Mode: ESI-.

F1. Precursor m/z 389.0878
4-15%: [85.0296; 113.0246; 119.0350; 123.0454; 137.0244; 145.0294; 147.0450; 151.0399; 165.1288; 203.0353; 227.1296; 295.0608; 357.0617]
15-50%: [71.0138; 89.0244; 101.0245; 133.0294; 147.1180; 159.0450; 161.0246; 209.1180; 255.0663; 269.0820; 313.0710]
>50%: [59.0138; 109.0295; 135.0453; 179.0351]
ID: Likely formula C19H18O9 ([M-H]-, ion C19H17O9-). Energy setting: 27.5.
Peak formulas, by exact mass: 357.0617: C18H13O8- (loss of CH4O); 269.0820: C16H13O4- (loss of C3H4O5); 255.0663: C15H11O4- (loss of C4H6O5); 203.0353: C11H7O4- (loss of C8H10O5); 179.0351: C9H7O4-; 161.0246: C9H5O3-; 159.0450: C10H7O2-; 151.0399: C8H7O3-; 147.0450: C9H7O2-; 145.0294: C9H5O2-; 137.0244: C7H5O3-; 135.0453: C8H7O2-; 133.0294: C8H5O2-; 123.0454: C7H7O2-; 119.0350: C4H7O4-; 113.0246: C5H5O3-; 109.0295: C6H5O2-; 101.0245: C4H5O3-; 89.0244: C3H5O3-; 85.0296: C4H5O2-; 71.0138: C3H3O2-; 59.0138: C2H3O2-

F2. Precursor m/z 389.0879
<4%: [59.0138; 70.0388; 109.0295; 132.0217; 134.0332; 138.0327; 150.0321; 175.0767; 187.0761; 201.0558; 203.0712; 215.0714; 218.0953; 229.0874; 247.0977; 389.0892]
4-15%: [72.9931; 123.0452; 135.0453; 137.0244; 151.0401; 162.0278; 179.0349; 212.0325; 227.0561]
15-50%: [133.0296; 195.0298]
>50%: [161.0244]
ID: Likely formula C19H18O9 ([M-H]-, ion C19H17O9-). Likely class: Cinnamic acids and derivatives. Energy setting: 27.5.
Peak formulas, by exact mass: 389.0892: C19H17O9- precursor; 227.0561: C10H11O6- (loss of C9H6O3); 195.0298: C9H7O5- (loss of C10H10O4); 179.0349: C9H7O4-; 161.0244: C9H5O3-; 151.0401: C8H7O3-; 137.0244: C7H5O3-; 135.0453: C8H7O2-; 133.0296: C8H5O2-; 123.0452: C7H7O2-; 72.9931: C2HO3-

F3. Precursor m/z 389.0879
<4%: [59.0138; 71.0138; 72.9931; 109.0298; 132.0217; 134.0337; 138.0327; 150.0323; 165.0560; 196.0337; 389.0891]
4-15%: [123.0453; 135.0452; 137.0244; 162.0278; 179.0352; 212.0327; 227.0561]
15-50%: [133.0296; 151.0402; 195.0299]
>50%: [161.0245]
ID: Likely formula C19H18O9 ([M-H]-, ion C19H17O9-). Energy setting: 27.5.
Peak formulas, by exact mass: 389.0891: C19H17O9- precursor; 227.0561: C10H11O6- (loss of C9H6O3); 195.0299: C9H7O5- (loss of C10H10O4); 179.0352: C9H7O4-; 161.0245: C9H5O3-; 151.0402: C8H7O3-; 137.0244: C7H5O3-; 135.0452: C8H7O2-; 133.0296: C8H5O2-; 123.0453: C7H7O2-

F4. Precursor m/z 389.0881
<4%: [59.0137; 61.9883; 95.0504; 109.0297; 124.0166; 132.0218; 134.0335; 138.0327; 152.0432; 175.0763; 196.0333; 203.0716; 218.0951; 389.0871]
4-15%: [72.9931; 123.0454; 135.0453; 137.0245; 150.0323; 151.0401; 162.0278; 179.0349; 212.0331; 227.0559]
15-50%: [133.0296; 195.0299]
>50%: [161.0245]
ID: Likely formula C19H18O9 ([M-H]-, ion C19H17O9-). Likely class: Cinnamic acids and derivatives. Energy setting: 27.5.
Peak formulas, by exact mass: 389.0871: C19H17O9- precursor; 227.0559: C10H11O6- (loss of C9H6O3); 195.0299: C9H7O5- (loss of C10H10O4); 179.0349: C9H7O4-; 161.0245: C9H5O3-; 151.0401: C8H7O3-; 137.0245: C7H5O3-; 135.0453: C8H7O2-; 133.0296: C8H5O2-; 123.0454: C7H7O2-; 72.9931: C2HO3-

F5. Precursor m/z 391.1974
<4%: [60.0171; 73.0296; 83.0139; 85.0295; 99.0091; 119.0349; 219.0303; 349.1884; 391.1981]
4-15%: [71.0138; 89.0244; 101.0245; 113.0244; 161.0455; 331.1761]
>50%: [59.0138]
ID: Composition C18H31O9-; not identified further. Energy setting: 27.5.
Peak formulas, by exact mass: 391.1981: C18H31O9- precursor; 331.1761: C16H27O7- (loss of C2H4O2); 161.0455: C6H9O5-; 113.0244: C5H5O3-; 101.0245: C4H5O3-; 89.0244: C3H5O3-; 71.0138: C3H3O2-; 59.0138: C2H3O2-

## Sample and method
Organism listed for the study: Perilla frutescens
Instrument: Q Exactive
Project: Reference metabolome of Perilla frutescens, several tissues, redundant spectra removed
